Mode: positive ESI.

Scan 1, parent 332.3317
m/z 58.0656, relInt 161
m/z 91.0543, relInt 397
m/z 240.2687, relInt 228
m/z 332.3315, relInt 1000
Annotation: Composition C23H42N+; not identified further. Class: Benzene and substituted derivatives. Confidence 1.00. It comes off at 513 s.
Peaks:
  58.0656 C3H8N+
  91.0543 C7H7+
  240.2687 C16H34N+ (loss of C7H8)
  332.3315 C23H42N+ precursor

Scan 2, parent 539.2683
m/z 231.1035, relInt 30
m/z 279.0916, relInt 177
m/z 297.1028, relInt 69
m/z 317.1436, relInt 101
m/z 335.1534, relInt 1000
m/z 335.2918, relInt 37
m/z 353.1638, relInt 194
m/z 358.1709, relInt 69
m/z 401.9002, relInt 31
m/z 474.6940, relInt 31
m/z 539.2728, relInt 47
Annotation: Unassigned. It comes off at 515 s.

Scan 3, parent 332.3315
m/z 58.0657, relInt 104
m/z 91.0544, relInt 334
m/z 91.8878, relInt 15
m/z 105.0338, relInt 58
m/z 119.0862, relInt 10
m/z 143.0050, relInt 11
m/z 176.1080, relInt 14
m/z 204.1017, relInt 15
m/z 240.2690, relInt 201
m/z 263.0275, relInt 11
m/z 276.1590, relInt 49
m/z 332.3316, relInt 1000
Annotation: [M]+ of C23H42N: Benzyl-dimethyl-tetradecylammonium, CCCCCCCCCCCCCC[N+](C)(C)Cc1ccccc1, or an isomer much like it. Class: Benzene and substituted derivatives. Confidence 0.93. It comes off at 519 s.
Structure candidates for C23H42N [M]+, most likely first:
  0.93 Benzyl-dimethyl-tetradecylammonium, CCCCCCCCCCCCCC[N+](C)(C)Cc1ccccc1
  0.07 something else
Peaks:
  58.0657 C3H8N+
  91.0544 C7H7+
  240.2690 C16H34N+ (loss of C7H8)
  332.3316 C23H42N+ precursor

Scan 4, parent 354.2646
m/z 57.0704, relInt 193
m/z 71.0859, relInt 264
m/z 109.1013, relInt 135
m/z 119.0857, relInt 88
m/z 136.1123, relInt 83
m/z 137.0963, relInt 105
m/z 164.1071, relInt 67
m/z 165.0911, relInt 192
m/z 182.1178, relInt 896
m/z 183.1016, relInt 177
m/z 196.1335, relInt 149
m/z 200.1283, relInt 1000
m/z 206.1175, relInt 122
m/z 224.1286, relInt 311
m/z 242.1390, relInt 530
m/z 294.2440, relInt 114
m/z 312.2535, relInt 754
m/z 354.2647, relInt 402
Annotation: Composition C20H36NO4+; not identified further. Confidence 1.00. It comes off at 538 s.
Peaks:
  57.0704 C4H9+
  71.0859 C5H11+
  109.1013 C8H13+
  119.0857 C9H11+
  136.1123 C9H14N+
  137.0963 C9H13O+
  164.1071 C10H14NO+
  165.0911 C10H13O2+
  182.1178 C10H16NO2+
  183.1016 C10H15O3+
  196.1335 C11H18NO2+
  200.1283 C10H18NO3+
  224.1286 C12H18NO3+
  242.1390 C12H20NO4+
  294.2440 C18H32NO2+ (loss of C2H4O2)
  312.2535 C18H34NO3+ (loss of C2H2O)
  354.2647 C20H36NO4+ precursor

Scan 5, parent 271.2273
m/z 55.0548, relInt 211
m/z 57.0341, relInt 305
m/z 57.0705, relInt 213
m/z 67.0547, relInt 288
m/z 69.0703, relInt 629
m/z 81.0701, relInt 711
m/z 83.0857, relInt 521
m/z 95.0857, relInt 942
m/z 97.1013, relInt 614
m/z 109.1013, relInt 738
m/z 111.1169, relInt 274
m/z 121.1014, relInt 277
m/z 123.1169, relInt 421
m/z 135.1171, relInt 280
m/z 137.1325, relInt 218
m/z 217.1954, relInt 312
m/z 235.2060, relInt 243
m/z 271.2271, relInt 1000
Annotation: Level 3: related to FA 16:1, with +O (+15.9949 Da). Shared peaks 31, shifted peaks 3. So [M+H]+ of C16H30O3. Reads as an extra oxygen (hydroxylated or oxidized form). Treat the relationship as a lead only. It comes off at 542 s.
Peaks:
  55.0548 C4H7+
  57.0341 C3H5O+
  57.0705 C4H9+
  67.0547 C5H7+
  69.0703 C5H9+
  81.0701 C6H9+
  83.0857 C6H11+
  95.0857 C7H11+
  97.1013 C7H13+
  109.1013 C8H13+
  111.1169 C8H15+
  121.1014 C9H13+
  123.1169 C9H15+
  135.1171 C10H15+
  137.1325 C10H17+
  235.2060 C16H27O+ (loss of 2 H2O)
  271.2271 C16H31O3+ precursor

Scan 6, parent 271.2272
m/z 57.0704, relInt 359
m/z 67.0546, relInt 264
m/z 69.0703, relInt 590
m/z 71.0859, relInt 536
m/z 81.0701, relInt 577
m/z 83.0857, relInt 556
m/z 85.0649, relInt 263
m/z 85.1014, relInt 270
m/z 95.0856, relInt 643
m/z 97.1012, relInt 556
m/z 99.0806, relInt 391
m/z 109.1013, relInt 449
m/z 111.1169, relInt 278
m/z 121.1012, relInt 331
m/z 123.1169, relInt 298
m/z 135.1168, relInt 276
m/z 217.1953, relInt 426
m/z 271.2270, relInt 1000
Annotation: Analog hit: FA 16:1 | [M+H]+ | delta +15.9949 | +O. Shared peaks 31, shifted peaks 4. Likely C16H30O3, observed as [M+H]+. Most simply an extra oxygen (hydroxylated or oxidized form), position undetermined. The link is tentative. It comes off at 547 s.
Peaks:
  57.0704 C4H9+
  67.0546 C5H7+
  69.0703 C5H9+
  71.0859 C5H11+
  81.0701 C6H9+
  83.0857 C6H11+
  85.0649 C5H9O+
  85.1014 C6H13+
  95.0856 C7H11+
  97.1012 C7H13+
  99.0806 C6H11O+
  109.1013 C8H13+
  111.1169 C8H15+
  121.1012 C9H13+
  123.1169 C9H15+
  135.1168 C10H15+
  271.2270 C16H31O3+ precursor

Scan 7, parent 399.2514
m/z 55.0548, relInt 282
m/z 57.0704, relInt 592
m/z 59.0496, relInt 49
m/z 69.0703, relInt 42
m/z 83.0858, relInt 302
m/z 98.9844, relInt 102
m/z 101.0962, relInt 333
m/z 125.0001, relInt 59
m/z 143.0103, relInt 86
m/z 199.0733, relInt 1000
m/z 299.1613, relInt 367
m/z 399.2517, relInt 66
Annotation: Tri(butoxyethyl)phosphate, CCCCOCCOP(=O)(OCCOCCCC)OCCOCCCC; C18H39O7P, [M+H]+. No standard was run. Class: Organic phosphoric acids and derivatives. Confidence 0.97. It comes off at 550 s.
Structure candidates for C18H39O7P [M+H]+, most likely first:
  0.97 Tri(butoxyethyl)phosphate, CCCCOCCOP(=O)(OCCOCCCC)OCCOCCCC
  0.03 something else
Peaks:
  55.0548 C4H7+
  57.0704 C4H9+ (piece *CCCC)
  59.0496 C3H7O+
  69.0703 C5H9+
  83.0858 C6H11+
  98.9844 H4O4P+
  101.0962 C6H13O+ (piece *CCOCCCC)
  125.0001 C2H6O4P+
  143.0103 C2H8O5P+
  199.0733 C6H16O5P+
  299.1613 C12H28O6P+ (piece *OP(=O)(OCCOCCCC)OCCOCCCC)
  399.2517 C18H40O7P+ precursor

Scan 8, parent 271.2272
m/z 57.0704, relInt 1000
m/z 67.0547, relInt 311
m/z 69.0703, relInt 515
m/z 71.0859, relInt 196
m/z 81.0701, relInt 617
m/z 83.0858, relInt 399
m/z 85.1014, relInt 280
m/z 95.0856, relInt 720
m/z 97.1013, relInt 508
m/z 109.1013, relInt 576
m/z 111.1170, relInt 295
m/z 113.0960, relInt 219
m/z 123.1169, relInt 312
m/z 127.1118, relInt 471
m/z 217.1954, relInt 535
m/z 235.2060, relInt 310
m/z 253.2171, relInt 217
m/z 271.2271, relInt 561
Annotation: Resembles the [M+H]+ spectrum of FA 18:2;O (m/z 297.2424); the precursor differs by -C2H2. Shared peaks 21, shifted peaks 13. Formula C16H30O3, [M+H]+. Likely change: C2H2 fewer. The formula is firmer than the structure. It comes off at 553 s.
Peaks:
  57.0704 C4H9+
  67.0547 C5H7+
  69.0703 C5H9+
  71.0859 C5H11+
  81.0701 C6H9+
  83.0858 C6H11+
  85.1014 C6H13+
  95.0856 C7H11+
  97.1013 C7H13+
  109.1013 C8H13+
  111.1170 C8H15+
  113.0960 C7H13O+
  123.1169 C9H15+
  127.1118 C8H15O+
  217.1954 C16H25+ (loss of 3 H2O)
  235.2060 C16H27O+ (loss of 2 H2O)
  253.2171 C16H29O2+ (loss of H2O)
  271.2271 C16H31O3+ precursor

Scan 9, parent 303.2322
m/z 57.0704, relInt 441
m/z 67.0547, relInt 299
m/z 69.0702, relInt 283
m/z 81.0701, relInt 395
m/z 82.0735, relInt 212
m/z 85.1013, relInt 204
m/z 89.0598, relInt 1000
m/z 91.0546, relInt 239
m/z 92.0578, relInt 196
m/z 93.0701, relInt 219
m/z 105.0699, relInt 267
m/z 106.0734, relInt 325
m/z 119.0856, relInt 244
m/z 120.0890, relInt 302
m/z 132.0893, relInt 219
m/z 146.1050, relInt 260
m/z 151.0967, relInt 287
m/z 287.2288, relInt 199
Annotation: Composition C20H31O2+; not identified further. Confidence 1.00. It comes off at 558 s.
Peaks:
  57.0704 C4H9+
  67.0547 C5H7+
  69.0702 C5H9+
  81.0701 C6H9+
  85.1013 C6H13+
  91.0546 C7H7+
  93.0701 C7H9+
  105.0699 C8H9+
  119.0856 C9H11+

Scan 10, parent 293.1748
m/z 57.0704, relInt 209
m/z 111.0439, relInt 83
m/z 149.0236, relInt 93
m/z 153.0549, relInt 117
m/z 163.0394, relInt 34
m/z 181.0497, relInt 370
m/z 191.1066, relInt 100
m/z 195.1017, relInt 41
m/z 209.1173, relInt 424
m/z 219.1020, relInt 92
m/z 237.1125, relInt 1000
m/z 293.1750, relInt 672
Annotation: Ion C17H25O4+, likely [M+H]+ of C17H24O4; structure open. Confidence 0.82. It comes off at 559 s.
Peaks:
  57.0704 C4H9+
  111.0439 C6H7O2+
  149.0236 C8H5O3+
  153.0549 C8H9O3+
  181.0497 C9H9O4+
  191.1066 C12H15O2+
  195.1017 C11H15O3+ (loss of C6H10O)
  209.1173 C12H17O3+ (loss of C5H8O)
  219.1020 C13H15O3+ (loss of C4H10O)
  237.1125 C13H17O4+ (loss of C4H8)
  293.1750 C17H25O4+ precursor

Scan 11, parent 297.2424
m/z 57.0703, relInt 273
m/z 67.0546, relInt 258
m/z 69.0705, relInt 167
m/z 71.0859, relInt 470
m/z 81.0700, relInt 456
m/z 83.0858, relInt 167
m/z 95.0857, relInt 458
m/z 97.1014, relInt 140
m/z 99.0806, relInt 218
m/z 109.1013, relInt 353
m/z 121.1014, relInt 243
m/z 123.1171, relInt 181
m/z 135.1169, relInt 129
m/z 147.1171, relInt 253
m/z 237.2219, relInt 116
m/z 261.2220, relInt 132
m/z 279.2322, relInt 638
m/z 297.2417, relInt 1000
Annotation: Composition C18H33O3+; not identified further. Confidence 1.00. It comes off at 564 s.
Peaks:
  57.0703 C4H9+
  67.0546 C5H7+
  69.0705 C5H9+
  71.0859 C5H11+
  81.0700 C6H9+
  83.0858 C6H11+
  95.0857 C7H11+
  97.1014 C7H13+
  99.0806 C6H11O+
  109.1013 C8H13+
  121.1014 C9H13+
  123.1171 C9H15+
  135.1169 C10H15+
  147.1171 C11H15+
  237.2219 C16H29O+ (loss of C2H4O2)
  261.2220 C18H29O+ (loss of 2 H2O)
  279.2322 C18H31O2+ (loss of H2O)
  297.2417 C18H33O3+ precursor

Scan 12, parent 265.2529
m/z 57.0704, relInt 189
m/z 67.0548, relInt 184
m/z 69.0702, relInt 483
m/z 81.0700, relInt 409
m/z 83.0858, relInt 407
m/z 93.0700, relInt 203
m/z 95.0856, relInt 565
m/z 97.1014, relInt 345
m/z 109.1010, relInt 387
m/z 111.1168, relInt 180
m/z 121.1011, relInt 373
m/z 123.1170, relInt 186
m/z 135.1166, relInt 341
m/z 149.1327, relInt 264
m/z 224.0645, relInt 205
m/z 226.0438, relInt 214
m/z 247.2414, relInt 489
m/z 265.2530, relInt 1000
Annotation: Ion C18H33O+, likely [M+H-H2O]+ of C18H34O2; structure open. Class: Fatty Acyls. Confidence 0.93. It comes off at 567 s.
Peaks:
  57.0704 C4H9+
  67.0548 C5H7+
  69.0702 C5H9+
  81.0700 C6H9+
  83.0858 C6H11+
  93.0700 C7H9+
  95.0856 C7H11+
  97.1014 C7H13+
  109.1010 C8H13+
  111.1168 C8H15+
  121.1011 C9H13+
  123.1170 C9H15+
  135.1166 C10H15+
  149.1327 C11H17+
  247.2414 C18H31+ (loss of H2O)
  265.2530 C18H33O+ precursor

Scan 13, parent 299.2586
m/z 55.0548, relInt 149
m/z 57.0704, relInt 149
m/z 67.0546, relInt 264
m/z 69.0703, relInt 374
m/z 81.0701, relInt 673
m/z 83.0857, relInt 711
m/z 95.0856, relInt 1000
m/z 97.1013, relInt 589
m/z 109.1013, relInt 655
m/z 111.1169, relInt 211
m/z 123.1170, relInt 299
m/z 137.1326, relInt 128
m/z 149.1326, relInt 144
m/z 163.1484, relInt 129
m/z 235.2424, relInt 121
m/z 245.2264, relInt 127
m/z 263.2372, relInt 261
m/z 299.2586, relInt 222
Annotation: Composition C18H35O3+; not identified further. Confidence 1.00. It comes off at 575 s.
Peaks:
  55.0548 C4H7+
  57.0704 C4H9+
  67.0546 C5H7+
  69.0703 C5H9+
  81.0701 C6H9+
  83.0857 C6H11+
  95.0856 C7H11+
  97.1013 C7H13+
  109.1013 C8H13+
  111.1169 C8H15+
  123.1170 C9H15+
  137.1326 C10H17+
  149.1326 C11H17+
  163.1484 C12H19+
  235.2424 C17H31+ (loss of CH2O2 + H2O)
  245.2264 C18H29+ (loss of 3 H2O)
  263.2372 C18H31O+ (loss of 2 H2O)
  299.2586 C18H35O3+ precursor

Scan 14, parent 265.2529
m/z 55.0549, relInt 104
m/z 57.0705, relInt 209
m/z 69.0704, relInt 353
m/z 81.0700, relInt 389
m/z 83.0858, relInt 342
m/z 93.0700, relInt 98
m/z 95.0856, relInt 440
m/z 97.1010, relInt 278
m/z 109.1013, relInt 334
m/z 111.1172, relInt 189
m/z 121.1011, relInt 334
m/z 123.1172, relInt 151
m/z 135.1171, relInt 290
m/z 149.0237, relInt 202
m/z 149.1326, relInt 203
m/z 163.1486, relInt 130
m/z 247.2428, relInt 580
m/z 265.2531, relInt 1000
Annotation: Composition C18H33O+; not identified further. Class: Fatty Acyls. Confidence 1.00. It comes off at 577 s.
Peaks:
  55.0549 C4H7+
  57.0705 C4H9+
  69.0704 C5H9+
  81.0700 C6H9+
  83.0858 C6H11+
  93.0700 C7H9+
  95.0856 C7H11+
  97.1010 C7H13+
  109.1013 C8H13+
  111.1172 C8H15+
  121.1011 C9H13+
  123.1172 C9H15+
  135.1171 C10H15+
  149.1326 C11H17+
  163.1486 C12H19+
  247.2428 C18H31+ (loss of H2O)
  265.2531 C18H33O+ precursor

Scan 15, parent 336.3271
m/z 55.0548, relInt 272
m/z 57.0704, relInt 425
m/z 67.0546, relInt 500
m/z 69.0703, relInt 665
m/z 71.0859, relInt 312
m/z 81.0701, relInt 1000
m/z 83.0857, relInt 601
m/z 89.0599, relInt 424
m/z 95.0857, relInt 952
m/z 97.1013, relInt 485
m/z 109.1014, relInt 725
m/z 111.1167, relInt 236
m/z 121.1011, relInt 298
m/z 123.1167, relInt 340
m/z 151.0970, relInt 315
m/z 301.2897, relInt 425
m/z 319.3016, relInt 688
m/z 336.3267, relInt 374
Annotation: Composition C22H42NO+; not identified further. Confidence 0.99. It comes off at 580 s.
Peaks:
  55.0548 C4H7+
  57.0704 C4H9+
  67.0546 C5H7+
  69.0703 C5H9+
  71.0859 C5H11+
  81.0701 C6H9+
  83.0857 C6H11+
  95.0857 C7H11+
  97.1013 C7H13+
  109.1014 C8H13+
  111.1167 C8H15+
  121.1011 C9H13+
  123.1167 C9H15+
  301.2897 C22H37+ (loss of H2O + NH3)
  336.3267 C22H42NO+ precursor

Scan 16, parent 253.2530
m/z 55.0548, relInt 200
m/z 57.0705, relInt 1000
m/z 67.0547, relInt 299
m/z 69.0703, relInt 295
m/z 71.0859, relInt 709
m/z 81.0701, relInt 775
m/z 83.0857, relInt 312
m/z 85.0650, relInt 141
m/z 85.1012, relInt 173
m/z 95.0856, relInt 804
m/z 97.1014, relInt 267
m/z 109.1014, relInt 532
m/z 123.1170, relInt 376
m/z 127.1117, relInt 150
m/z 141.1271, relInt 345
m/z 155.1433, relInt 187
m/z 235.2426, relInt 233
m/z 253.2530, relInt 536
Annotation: Composition C17H33O+; not identified further. Class: Fatty Acyls. Confidence 1.00. It comes off at 583 s.
Peaks:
  55.0548 C4H7+
  57.0705 C4H9+
  67.0547 C5H7+
  69.0703 C5H9+
  71.0859 C5H11+
  81.0701 C6H9+
  83.0857 C6H11+
  85.0650 C5H9O+
  85.1012 C6H13+
  95.0856 C7H11+
  97.1014 C7H13+
  109.1014 C8H13+
  123.1170 C9H15+
  127.1117 C8H15O+
  141.1271 C9H17O+
  155.1433 C10H19O+ (loss of C7H14)
  235.2426 C17H31+ (loss of H2O)
  253.2530 C17H33O+ precursor

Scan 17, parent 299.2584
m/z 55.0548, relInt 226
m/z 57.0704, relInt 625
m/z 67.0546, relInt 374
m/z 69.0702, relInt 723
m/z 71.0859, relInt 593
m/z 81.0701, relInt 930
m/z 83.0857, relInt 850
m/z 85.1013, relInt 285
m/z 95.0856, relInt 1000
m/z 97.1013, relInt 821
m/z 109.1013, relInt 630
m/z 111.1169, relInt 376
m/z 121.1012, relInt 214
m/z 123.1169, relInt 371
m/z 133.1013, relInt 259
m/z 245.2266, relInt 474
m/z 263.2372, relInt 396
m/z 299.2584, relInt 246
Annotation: Composition C18H35O3+; not identified further. Confidence 1.00. It comes off at 585 s.
Peaks:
  55.0548 C4H7+
  57.0704 C4H9+
  67.0546 C5H7+
  69.0702 C5H9+
  71.0859 C5H11+
  81.0701 C6H9+
  83.0857 C6H11+
  85.1013 C6H13+
  95.0856 C7H11+
  97.1013 C7H13+
  109.1013 C8H13+
  111.1169 C8H15+
  121.1012 C9H13+
  123.1169 C9H15+
  133.1013 C10H13+
  245.2266 C18H29+ (loss of 3 H2O)
  263.2372 C18H31O+ (loss of 2 H2O)
  299.2584 C18H35O3+ precursor

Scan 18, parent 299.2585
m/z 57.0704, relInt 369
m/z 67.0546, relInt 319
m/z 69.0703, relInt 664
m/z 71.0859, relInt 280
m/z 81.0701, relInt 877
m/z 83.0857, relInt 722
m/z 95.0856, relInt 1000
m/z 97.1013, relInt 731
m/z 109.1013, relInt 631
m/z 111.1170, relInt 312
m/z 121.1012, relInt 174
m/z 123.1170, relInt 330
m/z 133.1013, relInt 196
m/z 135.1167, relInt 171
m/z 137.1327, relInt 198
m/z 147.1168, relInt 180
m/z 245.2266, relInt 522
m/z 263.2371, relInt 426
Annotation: Composition C18H35O3+; not identified further. Confidence 1.00. It comes off at 591 s.
Peaks:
  57.0704 C4H9+
  67.0546 C5H7+
  69.0703 C5H9+
  71.0859 C5H11+
  81.0701 C6H9+
  83.0857 C6H11+
  95.0856 C7H11+
  97.1013 C7H13+
  109.1013 C8H13+
  111.1170 C8H15+
  121.1012 C9H13+
  123.1170 C9H15+
  133.1013 C10H13+
  135.1167 C10H15+
  137.1327 C10H17+
  147.1168 C11H15+
  245.2266 C18H29+ (loss of 3 H2O)
  263.2371 C18H31O+ (loss of 2 H2O)

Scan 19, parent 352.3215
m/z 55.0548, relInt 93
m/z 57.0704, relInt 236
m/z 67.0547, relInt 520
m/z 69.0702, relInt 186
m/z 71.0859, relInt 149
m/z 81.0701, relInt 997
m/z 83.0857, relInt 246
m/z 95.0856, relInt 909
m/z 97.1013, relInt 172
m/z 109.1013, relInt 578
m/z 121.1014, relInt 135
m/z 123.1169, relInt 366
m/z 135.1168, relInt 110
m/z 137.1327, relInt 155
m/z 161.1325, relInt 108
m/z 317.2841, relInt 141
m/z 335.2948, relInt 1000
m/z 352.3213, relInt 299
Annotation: Composition C22H42NO2+; not identified further. Confidence 1.00. It comes off at 592 s.
Peaks:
  55.0548 C4H7+
  57.0704 C4H9+
  67.0547 C5H7+
  69.0702 C5H9+
  71.0859 C5H11+
  81.0701 C6H9+
  83.0857 C6H11+
  95.0856 C7H11+
  97.1013 C7H13+
  109.1013 C8H13+
  121.1014 C9H13+
  123.1169 C9H15+
  135.1168 C10H15+
  137.1327 C10H17+
  161.1325 C12H17+
  317.2841 C22H37O+ (loss of H2O + NH3)
  335.2948 C22H39O2+ (loss of NH3)
  352.3213 C22H42NO2+ precursor

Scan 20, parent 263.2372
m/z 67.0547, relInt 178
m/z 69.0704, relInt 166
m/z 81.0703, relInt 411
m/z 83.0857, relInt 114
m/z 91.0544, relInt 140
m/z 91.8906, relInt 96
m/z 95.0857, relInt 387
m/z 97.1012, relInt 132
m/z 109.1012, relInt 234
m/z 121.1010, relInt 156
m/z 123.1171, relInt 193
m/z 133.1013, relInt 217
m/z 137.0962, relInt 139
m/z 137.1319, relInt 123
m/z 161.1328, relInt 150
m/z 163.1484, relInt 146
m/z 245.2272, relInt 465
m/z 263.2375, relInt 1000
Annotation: Composition C18H31O+; not identified further. Confidence 1.00. It comes off at 593 s.
Peaks:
  67.0547 C5H7+
  69.0704 C5H9+
  81.0703 C6H9+
  83.0857 C6H11+
  91.0544 C7H7+
  95.0857 C7H11+
  97.1012 C7H13+
  109.1012 C8H13+
  121.1010 C9H13+
  123.1171 C9H15+
  133.1013 C10H13+
  137.0962 C9H13O+
  137.1319 C10H17+
  161.1328 C12H17+
  163.1484 C12H19+
  245.2272 C18H29+ (loss of H2O)
  263.2375 C18H31O+ precursor

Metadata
Sample origin: Mus musculus
Acquired on: Q Exactive
Study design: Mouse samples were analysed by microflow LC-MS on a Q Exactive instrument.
Preparation in this study: Microflow LC on a Q Exactive.
Method: microflow LC, Q Exactive
Study: 07192021 samples QE data
Tags: mouse
MassIVE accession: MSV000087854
